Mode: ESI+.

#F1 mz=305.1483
305.1490 7 <C16H21N2O4+ (precursor)> | 287.1386 5 <C16H19N2O3+ (loss of H2O)> | 182.0813 20 <C9H12NO3+ (loss of C7H9NO)> | 180.1019 14 <C10H14NO2+ (loss of C6H7NO2)> | 165.0741 5 | 164.0706 100 <C9H10NO2+ (loss of C7H11NO2)>
152.0707 11 <C8H10NO2+ (loss of C8H11NO2)> | 136.0758 32 <C8H10NO+ (loss of C8H11NO3)> | 86.0966 5 <C5H12N+> | 84.0808 7 <C5H10N+> | 70.0655 5 <C4H8N+>
The ion is C16H21N2O4+. Likely class: Pyridines and derivatives. RT 180 s.

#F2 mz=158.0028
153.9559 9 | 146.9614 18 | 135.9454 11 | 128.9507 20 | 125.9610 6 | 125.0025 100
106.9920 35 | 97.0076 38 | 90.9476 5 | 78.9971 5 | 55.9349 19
Unassigned. RT 176 s.

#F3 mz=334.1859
334.1843 15 <C15H28NO7+ (precursor)> | 316.1767 9 <C15H26NO6+ (loss of H2O)> | 298.1647 12 <C15H24NO5+ (loss of 2 H2O)> | 280.1539 14 <C15H22NO4+ (loss of 3 H2O)> | 263.1381 7 | 198.1119 7 <C10H16NO3+ (loss of C5H12O4)>
154.1227 100 <C9H16NO+ (loss of C6H12O6)> | 129.1024 12 | 120.0807 13 <C8H10N+> | 116.0706 8 <C5H10NO2+> | 86.0965 36 <C5H12N+> | 84.0808 21 <C5H10N+>
72.0811 11 <C4H10N+> | 70.0654 36 <C4H8N+>
C15H28NO7+; most likely C15H27NO7 as [M+H]+. No structure assigned. RT 159 s.

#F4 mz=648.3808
390.2437 8 | 177.1120 13 <C8H17O4+> | 173.0808 24 <C8H13O4+> | 155.0702 39 <C8H11O3+> | 133.0859 60 <C6H13O3+> | 125.0598 8 <C7H9O2+>
120.0807 9 | 111.0440 23 <C6H7O2+> | 99.0440 31 <C5H7O2+> | 97.0283 13 <C5H5O2+> | 89.0597 100 <C4H9O2+> | 87.0441 37 <C4H7O2+>
70.0654 12 | 69.0338 13 <C4H5O+>
C28H58NO15+; most likely C28H54O15 as [M+NH4]+. No structure assigned. RT 183 s.
Candidates for C28H54O15 [M+NH4]+, with the chance of each: OCCOCCOCCOCCOCCOCCOC1COC2C(OCCOCCOCCOCCOCCO)COC12 (in silico) 14% | other 86%

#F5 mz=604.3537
177.1122 12 <C8H17O4+> | 173.0808 8 <C8H13O4+> | 155.0703 21 <C8H11O3+> | 133.0859 58 <C6H13O3+> | 131.0702 7 <C6H11O3+> | 125.0597 8 <C7H9O2+>
111.0441 18 <C6H7O2+> | 99.0440 33 <C5H7O2+> | 89.0597 100 <C4H9O2+> | 87.0441 36 <C4H7O2+> | 86.0965 13 | 83.0492 8 <C5H7O+>
70.0655 9 | 69.0338 14 <C4H5O+>
C26H54NO14+; most likely C26H50O14 as [M+NH4]+. No structure assigned. RT 178 s.

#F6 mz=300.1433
300.1435 35 <C14H22NO6+ (precursor)> | 282.1334 22 <C14H20NO5+ (loss of H2O)> | 264.1227 30 <C14H18NO4+ (loss of 2 H2O)> | 254.1385 16 <C13H20NO4+ (loss of CH2O2)> | 238.1437 14 <C13H20NO3+ (loss of CH2O3)> | 236.1280 9 <C13H18NO3+ (loss of CH2O2 + H2O)>
210.1485 7 <C12H20NO2+ (loss of C2H2O4)> | 208.1336 8 <C12H18NO2+ (loss of C2H4O4)> | 194.1175 9 <C11H16NO2+ (loss of C3H6O4)> | 167.1180 5 | 166.1227 76 <C10H16NO+ (loss of C4H6O5)> | 155.1262 5
154.1227 100 <C9H16NO+ (loss of C5H6O5)>
C14H22NO6+; most likely C14H21NO6 as [M+H]+. No structure assigned. RT 192 s.

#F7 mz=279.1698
279.1700 8 <C15H23N2O3+ (precursor)> | 166.0862 10 <C9H12NO2+ (loss of C6H11NO)> | 149.0233 8 <C8H5O3+ (loss of C7H18N2)> | 120.0808 74 <C8H10N+ (loss of C7H13NO3)> | 86.0965 100 <C5H12N+ (loss of C10H11NO3)>
Level 2: H-Leu-Phe-OH | C15H22N2O3 | [M+H]+ | CC(C)CC(N)C(=O)NC(Cc1ccccc1)C(=O)O Regioisomers cannot be ruled out by MS2. Class: Carboxylic acids and derivatives. RT 162 s.

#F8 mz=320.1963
320.1965 75 <C17H26N3O3+ (precursor)> | 196.1165 5 | 195.1128 100 <C10H15N2O2+ (loss of C7H11NO)> | 177.1024 17 <C10H13N2O+ (loss of C7H13NO2)> | 168.1018 4 <C9H14NO2+ (loss of C8H12N2O)> | 126.0913 9 <C7H12NO+ (loss of C10H14N2O2)>
108.0808 6 <C7H10N+> | 86.0965 6 <C5H12N+> | 84.0809 6 <C5H10N+> | 83.0856 6 <C6H11+> | 70.0654 6 <C4H8N+>
Formula C17H25N3O3 ([M+H]+), rings plus double bonds: 7. No structure assigned. RT 183 s.

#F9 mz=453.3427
453.3435 100 <C24H45N4O4+ (precursor)> | 435.3333 68 <C24H43N4O3+ (loss of H2O)> | 322.2485 33 <C18H32N3O2+ (loss of C6H13NO2)> | 209.1648 44 <C12H21N2O+> | 129.1022 20 <C6H13N2O+> | 120.0808 32 <C8H10N+>
116.0706 20 <C5H10NO2+> | 114.0914 42 <C6H12NO+> | 110.0711 14 <C5H8N3+> | 96.0807 16 <C6H10N+> | 86.0965 67 <C5H12N+> | 84.0808 43 <C5H10N+>
72.0810 30 <C4H10N+> | 70.0655 66 <C4H8N+>
Best ion formula, uncertain: C24H45N4O4+. RT 179 s.

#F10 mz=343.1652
343.1654 100 <C19H23N2O4+ (precursor)> | 229.1545 8 | 227.1759 5 | 199.1803 10 | 192.0655 7 <C10H10NO3+ (loss of C9H13NO)> | 166.0862 16 <C9H12NO2+ (loss of C10H11NO2)>
146.0600 34 <C9H8NO+ (loss of C10H15NO3)> | 120.0808 41 <C8H10N+> | 96.0443 86 <C5H6NO+> | 86.0965 43 <C5H12N+> | 85.0285 5 <C4H5O2+> | 84.0808 10 <C5H10N+>
72.0810 12 <C4H10N+> | 70.0654 21 <C4H8N+>
Ion C19H23N2O4+; neutral C19H22N2O4, RDBE 10; structure open. RT 163 s.

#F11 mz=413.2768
291.2066 13 <C17H27N2O2+ (loss of C3H10N2O3)> | 229.1547 100 <C11H21N2O3+ (loss of C9H16N2O2)> | 206.1539 36 <C13H20NO+> | 157.1337 18 <C8H17N2O+> | 147.1169 26 <C11H15+> | 142.0862 11 <C7H12NO2+>
124.0757 15 <C7H10NO+> | 121.1012 24 <C9H13+> | 116.0707 12 <C5H10NO2+> | 98.0600 25 <C5H8NO+> | 89.0597 11 | 86.0965 39 <C5H12N+>
84.0809 15 <C5H10N+> | 70.0654 87 <C4H8N+>
C20H37N4O5+; most likely C20H36N4O5 as [M+H]+. No structure assigned. Likely class: Polypeptides. RT 181 s.

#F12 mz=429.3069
227.1755 26 <C12H23N2O2+> | 203.1391 22 <C9H19N2O3+> | 199.1805 33 <C11H23N2O+> | 129.1021 5 <C6H13N2O+> | 120.0808 5 <C8H10N+> | 116.0705 5 <C5H10NO2+>
86.0965 100 <C5H12N+> | 84.0809 10 <C5H10N+> | 72.0810 7 <C4H10N+> | 70.0654 20 <C4H8N+>
C21H41N4O5+; most likely C21H40N4O5 as [M+H]+. No structure assigned. RT 180 s.

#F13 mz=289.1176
289.1180 100 <C15H17N2O4+ (precursor)> | 272.1111 2 | 271.1073 23 <C15H15N2O3+ (loss of H2O)> | 243.1130 5 <C14H15N2O2+ (loss of CH2O2)> | 230.1046 19 <C13H14N2O2+•> | 229.0973 29 <C13H13N2O2+ (loss of C2H4O2)>
154.1228 2 | 120.0811 4 <C8H10N+ (loss of C7H7NO4)> | 116.0706 2 <C5H10NO2+ (loss of C10H7NO2)> | 86.0965 7 <C5H12N+> | 84.0809 9 <C5H10N+> | 81.0336 3 <C5H5O+>
72.0812 3 <C4H10N+> | 70.0654 7 <C4H8N+>
C15H17N2O4+ fits the precursor and fragments; [M+H]+ of C15H16N2O4. Structure not assigned. RT 169 s.

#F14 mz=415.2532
203.1024 4 | 177.1121 11 <C8H17O4+> | 133.0860 53 <C6H13O3+> | 89.0597 100 <C4H9O2+> | 87.0441 5 <C4H7O2+> | 86.0965 8
70.0654 7
Tentative: Nonaethylene glycol (C18H38O10, [M+H]+), O(CCOCCO)CCOCCOCCOCCOCCOCCOCCO, or a close isomer. Class: Organooxygen compounds. RT 158 s.

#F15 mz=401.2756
229.1551 5 <C11H21N2O3+ (loss of C8H16N2O2)> | 213.1595 7 <C11H21N2O2+ (loss of C8H16N2O3)> | 199.1805 6 <C11H23N2O+> | 185.1646 15 <C10H21N2O+> | 171.1131 5 <C8H15N2O2+> | 143.1179 8 <C7H15N2O+>
129.1022 10 <C6H13N2O+> | 120.0808 7 <C8H10N+> | 116.0706 7 <C5H10NO2+> | 110.0713 5 <C5H8N3+> | 86.0965 100 <C5H12N+> | 84.0809 14 <C5H10N+>
72.0811 27 <C4H10N+> | 70.0655 25 <C4H8N+>
C19H37N4O5+; most likely C19H36N4O5 as [M+H]+. No structure assigned. Likely class: Polypeptides. RT 176 s.

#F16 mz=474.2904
229.1549 20 | 177.1123 18 <C8H17O4+> | 133.0859 37 <C6H13O3+> | 129.1021 23 | 120.0810 22 | 116.0706 17
110.0711 15 | 103.0389 64 <C4H7O3+> | 89.0598 46 <C4H9O2+> | 87.0441 23 <C4H7O2+> | 86.0965 100 | 84.0809 46
72.0810 31 | 70.0654 70
The ion is C20H44NO11+. RT 160 s.

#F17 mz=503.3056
177.1121 11 <C8H17O4+ (piece *CCOCCOCCOCCO)> | 133.0859 55 <C6H13O3+ (piece *CCOCCOCCO)> | 89.0597 100 <C4H9O2+ (piece *CCOCCO)> | 87.0441 9 <C4H7O2+>
C22H46O12, seen as [M+H]+. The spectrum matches undecaethylene glycol, C(COCCO)OCCOCCOCCOCCOCCOCCOCCOCCOCCO (MSI level 2). Class: Organic oxygen compounds > Organooxygen compounds. RT 173 s.

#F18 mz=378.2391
261.1593 16 <C15H21N2O2+ (loss of C5H11NO2)> | 234.1681 6 | 233.1648 73 <C14H21N2O+ (loss of C6H11NO3)> | 231.1704 5 <C11H23N2O3+ (loss of C9H9NO)> | 185.1648 7 <C10H21N2O+ (loss of C10H11NO3)> | 121.0842 4
120.0808 96 <C8H10N+> | 86.0965 100 <C5H12N+> | 84.0809 5 <C5H10N+> | 72.0810 7 <C4H10N+> | 70.0654 8 <C4H8N+>
C20H32N3O4+; most likely C20H31N3O4 as [M+H]+. No structure assigned. RT 184 s.
Candidates for C20H31N3O4 [M+H]+, with the chance of each: Ile-Phe-Val, CCC(C)C(N)C(=O)NC(Cc1ccccc1)C(=O)NC(C(=O)O)C(C)C 23% | Leu-Phe-Val, CC(C)CC(N)C(=O)NC(Cc1ccccc1)C(=O)NC(C(=O)O)C(C)C 5% | Leu-Val-Phe, CC(C)CC(N)C(=O)NC(C(=O)NC(Cc1ccccc1)C(=O)O)C(C)C 4% | other 68%

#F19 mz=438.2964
420.2857 41 <C23H38N3O4+ (loss of H2O)> | 402.2750 21 <C23H36N3O3+ (loss of 2 H2O)> | 250.1800 31 <C15H24NO2+ (loss of C8H16N2O3)> | 194.1172 16 <C11H16NO2+> | 176.1070 17 <C11H14NO+> | 168.1019 44 <C9H14NO2+>
165.1274 40 <C11H17O+> | 147.1169 22 <C11H15+> | 142.0863 100 <C7H12NO2+> | 124.0756 28 <C7H10NO+> | 121.1012 14 <C9H13+> | 86.0965 19 <C5H12N+>
84.0809 14 <C5H10N+> | 70.0654 17 <C4H8N+>
The ion is C23H40N3O5+. RT 164 s.

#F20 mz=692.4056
177.1123 13 <C8H17O4+> | 173.0812 8 <C8H13O4+> | 155.0702 19 <C8H11O3+> | 133.0858 58 <C6H13O3+> | 131.0704 6 <C6H11O3+> | 125.0597 6 <C7H9O2+>
111.0440 15 <C6H7O2+> | 99.0440 30 <C5H7O2+> | 89.0597 100 <C4H9O2+> | 87.0441 33 <C4H7O2+> | 86.0965 9 | 83.0492 7 <C5H7O+>
70.0654 10 | 69.0338 13 <C4H5O+>
C30H62NO16+; most likely C30H58O16 as [M+NH4]+. No structure assigned. RT 188 s.

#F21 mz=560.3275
543.3008 12 <C24H47O13+ (loss of NH3)> | 177.1124 11 <C8H17O4+> | 173.0811 7 <C8H13O4+> | 155.0702 18 <C8H11O3+> | 133.0860 57 <C6H13O3+> | 125.0598 9 <C7H9O2+>
111.0440 18 <C6H7O2+> | 99.0441 32 <C5H7O2+> | 89.0598 100 <C4H9O2+> | 87.0441 38 <C4H7O2+> | 86.0965 26 | 72.0811 9
70.0654 9 | 69.0338 14 <C4H5O+>
The ion is C24H50NO13+. RT 171 s.

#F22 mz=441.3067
319.1396 5 | 318.1321 19 | 229.1547 40 <C11H21N2O3+> | 216.1423 7 | 215.1391 100 <C10H19N2O3+> | 199.1806 10 <C11H23N2O+>
129.1020 5 <C6H13N2O+> | 120.0807 13 <C8H10N+> | 116.0705 8 <C5H10NO2+> | 86.0965 56 <C5H12N+> | 84.0809 13 <C5H10N+> | 84.0445 5 <C4H6NO+>
72.0811 9 <C4H10N+> | 70.0654 92 <C4H8N+>
C22H41N4O5+; most likely C22H40N4O5 as [M+H]+. No structure assigned. RT 177 s.

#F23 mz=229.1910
229.1909 26 <C12H25N2O2+ (precursor)> | 187.1804 7 <C10H23N2O+ (loss of C2H2O)> | 170.1540 8 <C10H20NO+ (loss of C2H5NO)> | 154.1227 10 | 145.1335 100 <C7H17N2O+ (loss of C5H8O)> | 136.0756 4
130.0862 6 | 128.1069 40 <C7H14NO+ (loss of C5H11NO)> | 114.0660 5 | 86.0965 41 <C5H12N+ (loss of C7H13NO2)> | 70.0654 22 <C4H8N+ (loss of C8H17NO2)> | 57.0704 5
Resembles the [M+H]+ spectrum of a known compound (CCC(=O)NCCCCCNC(C)=O, m/z 201.1598); the precursor differs by +C2H4. That gives C12H24N2O2 ([M+H]+). The link is tentative. RT 174 s.

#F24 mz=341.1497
341.1521 14 <C19H21N2O4+ (precursor)> | 324.1223 19 <C19H18NO4+ (loss of NH3)> | 264.1017 11 <C17H14NO2+ (loss of C2H7NO2)> | 229.1547 15 | 205.0974 31 <C11H13N2O2+ (loss of C8H8O2)> | 200.0707 5
188.0706 56 <C11H10NO2+ (loss of C8H11NO2)> | 146.0600 7 <C9H8NO+ (loss of C10H13NO3)> | 137.0598 100 <C8H9O2+> | 134.0964 17 | 130.0652 53 <C9H8N+> | 86.0965 11
84.0808 6 | 70.0654 17
Level 3: C19H20N2O4 | [M+H]+ | COc1cc(CNC(Cc2c[nH]c3ccccc23)C(=O)O)ccc1O or isomer. RT 168 s.

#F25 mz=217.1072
217.1070 82 <C10H17O5+ (precursor)> | 199.0966 11 <C10H15O4+ (loss of H2O)> | 174.0841 5 | 173.0809 98 <C8H13O4+ (loss of C2H4O)> | 156.0739 5 | 155.0703 100 <C8H11O3+ (loss of C2H6O2)>
129.0546 22 <C6H9O3+ (loss of C4H8O2)> | 127.0753 5 <C7H11O2+ (loss of C3H6O3)> | 111.0441 65 <C6H7O2+ (loss of C4H10O3)> | 101.0597 15 <C5H9O2+ (loss of C5H8O3)> | 89.0598 13 <C4H9O2+ (loss of C6H8O3)> | 83.0492 15 <C5H7O+ (loss of C5H10O4)>
55.0547 7 <C4H7+ (loss of C6H10O5)>
The ion is C10H17O5+. RT 162 s.

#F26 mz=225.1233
225.1235 100 <C11H17N2O3+ (precursor)> | 207.1130 11 <C11H15N2O2+ (loss of H2O)> | 182.1372 4 | 181.1335 79 <C10H17N2O+ (loss of CO2)> | 179.1181 6 <C10H15N2O+ (loss of CH2O2)> | 166.1100 3
153.1022 6 <C8H13N2O+ (loss of C3H4O2)> | 152.0944 21 <C8H12N2O+•> | 137.0708 4 <C7H9N2O+ (loss of C4H8O2)> | 97.0760 7 <C5H9N2+ (loss of C6H8O3)>
C11H17N2O3+; most likely C11H16N2O3 as [M+H]+. No structure assigned. RT 174 s.

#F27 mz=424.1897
424.1893 66 <C20H30N3O5S+ (precursor)> | 406.1792 23 <C20H28N3O4S+ (loss of H2O)> | 388.1688 10 <C20H26N3O3S+ (loss of 2 H2O)> | 156.0114 100 <C6H6NO2S+> | 146.0961 13 <C10H12N+> | 141.1022 10 <C7H13N2O+>
140.0163 15 <C6H6NOS+> | 134.0963 18 <C9H12N+> | 120.0808 27 <C8H10N+> | 108.0444 14 <C6H6NO+> | 100.0756 16 <C5H10NO+> | 86.0965 28 <C5H12N+>
84.0809 29 <C5H10N+> | 70.0654 22 <C4H8N+>
C20H30N3O5S+; most likely C20H29N3O5S as [M+H]+. No structure assigned. Likely class: Benzene and substituted derivatives. RT 175 s.
Candidates for C20H29N3O5S [M+H]+, with the chance of each: CC(O)(CO)CN(CC(O)C(N)Cc1ccccc1)S(=O)(=O)c1ccc(N)cc1 (in silico) 16% | other 84%

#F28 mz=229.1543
229.1548 100 <C11H21N2O3+ (precursor)> | 211.1445 22 <C11H19N2O2+ (loss of H2O)> | 179.1180 11 <C10H15N2O+ (loss of CH6O2)> | 155.1065 5 <C9H15O2+ (loss of C2H6N2O)> | 154.1228 6 <C9H16NO+ (loss of C2H5NO2)> | 151.1230 11 <C9H15N2+ (loss of C2H6O3)>
137.0962 3 <C9H13O+ (loss of C2H8N2O2)> | 116.0709 2 <C5H10NO2+ (loss of C6H11NO)> | 109.1014 3 <C8H13+ (loss of C3H8N2O3)> | 95.0854 4 <C7H11+ (loss of C4H10N2O3)> | 86.0965 5 <C5H12N+ (loss of C6H9NO3)> | 84.0808 2 <C5H10N+ (loss of C6H11NO3)>
75.0555 3 <C2H7N2O+ (loss of C9H14O2)> | 70.0654 17 <C4H8N+ (loss of C7H13NO3)>
The ion is C11H21N2O3+. RT 158 s.

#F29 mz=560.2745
248.1137 5 | 247.1110 100 | 201.0869 13 <C8H13N2O4+> | 183.0763 5 <C8H11N2O3+> | 173.0921 10 <C7H13N2O3+> | 86.0965 35 <C5H12N+>
72.0811 6 <C4H10N+> | 70.0654 69 <C4H8N+>
The ion is C24H42N5O8S+. Likely class: Polypeptides. RT 165 s.

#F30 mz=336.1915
171.1128 18 <C8H15N2O2+ (loss of C9H11NO2)> | 166.0863 38 <C9H12NO2+ (loss of C8H14N2O2)> | 143.1179 100 <C7H15N2O+ (loss of C10H11NO3)> | 120.0808 39 <C8H10N+> | 86.0965 54 <C5H12N+>
C17H26N3O4+; most likely C17H25N3O4 as [M+H]+. No structure assigned. RT 181 s.
Candidates for C17H25N3O4 [M+H]+, with the chance of each: Gly-Leu-Phe, CC(C)CC(NC(=O)CN)C(=O)NC(Cc1ccccc1)C(=O)O 20% | Leu-Gly-Phe, CC(C)CC(N)C(=O)NCC(=O)NC(Cc1ccccc1)C(=O)O 5% | Val-Ala-Phe, CC(NC(=O)C(N)C(C)C)C(=O)NC(Cc1ccccc1)C(=O)O 4% | other 71%

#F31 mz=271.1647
253.1546 7 <C13H21N2O3+ (loss of H2O)> | 194.1174 11 <C11H16NO2+ (loss of C2H7NO2)> | 193.1127 5 | 172.1331 8 <C9H18NO2+ (loss of C4H5NO2)> | 155.1264 4 | 154.1227 100 <C9H16NO+ (loss of C4H7NO3)>
117.1104 7 | 116.1069 9 <C6H14NO+ (loss of C7H9NO3)> | 100.0393 6 <C4H6NO2+ (loss of C9H17NO2)> | 98.0964 7 <C6H12N+ (loss of C7H11NO4)> | 74.0602 8 <C3H8NO+ (loss of C10H15NO3)> | 72.0810 10 <C4H10N+ (loss of C9H13NO4)>
56.0499 4 <C3H6N+>
Best ion formula, uncertain: C13H23N2O4+. RT 169 s.

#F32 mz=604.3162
259.0924 12 <C10H15N2O6+> | 243.1337 22 <C11H19N2O4+> | 231.0971 10 <C9H15N2O5+> | 215.1390 38 <C10H19N2O3+> | 197.1285 13 <C10H17N2O2+> | 187.1442 100 <C9H19N2O2+>
132.1019 42 <C6H14NO2+> | 102.0551 15 <C4H8NO2+> | 101.0709 12 <C4H9N2O+> | 86.0965 66 <C5H12N+> | 84.0809 15 <C5H10N+> | 84.0444 19 <C4H6NO+>
72.0811 19 <C4H10N+> | 70.0654 21 <C4H8N+>
C26H46N5O11+; most likely C26H45N5O11 as [M+H]+. No structure assigned. RT 166 s.

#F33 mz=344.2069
344.2083 100 <C17H30NO6+ (precursor)> | 285.1332 12 <C14H21O6+ (loss of C3H9N)> | 201.1120 25 <C10H17O4+ (loss of C7H13NO2)> | 185.1649 11 | 183.1014 12 <C10H15O3+ (loss of C7H15NO3)> | 165.0912 20 <C10H13O2+ (loss of C7H17NO4)>
137.0961 55 <C9H13O+> | 119.0855 48 <C9H11+> | 86.0965 35 <C5H12N+> | 85.0285 70 <C4H5O2+> | 84.0808 19 <C5H10N+> | 72.0810 12 <C4H10N+>
70.0654 12 <C4H8N+> | 60.0812 13 <C3H10N+>
Fragments are those of a acylcarnitine. Mass fits CAR 10:2;O2, C17H29NO6, as [M+H]+. RT 175 s.

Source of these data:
Sample origin: Homo sapiens
Acquired on: Q Exactive
Study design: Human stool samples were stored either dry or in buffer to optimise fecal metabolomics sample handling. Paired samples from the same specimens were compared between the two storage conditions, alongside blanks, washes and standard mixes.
Method: C18 RP UHPLC positive, Q Exactive
Treatment: stored in buffer
Material: stool
Dataset: Neurogerm Core buffer-stored samples.
Accession: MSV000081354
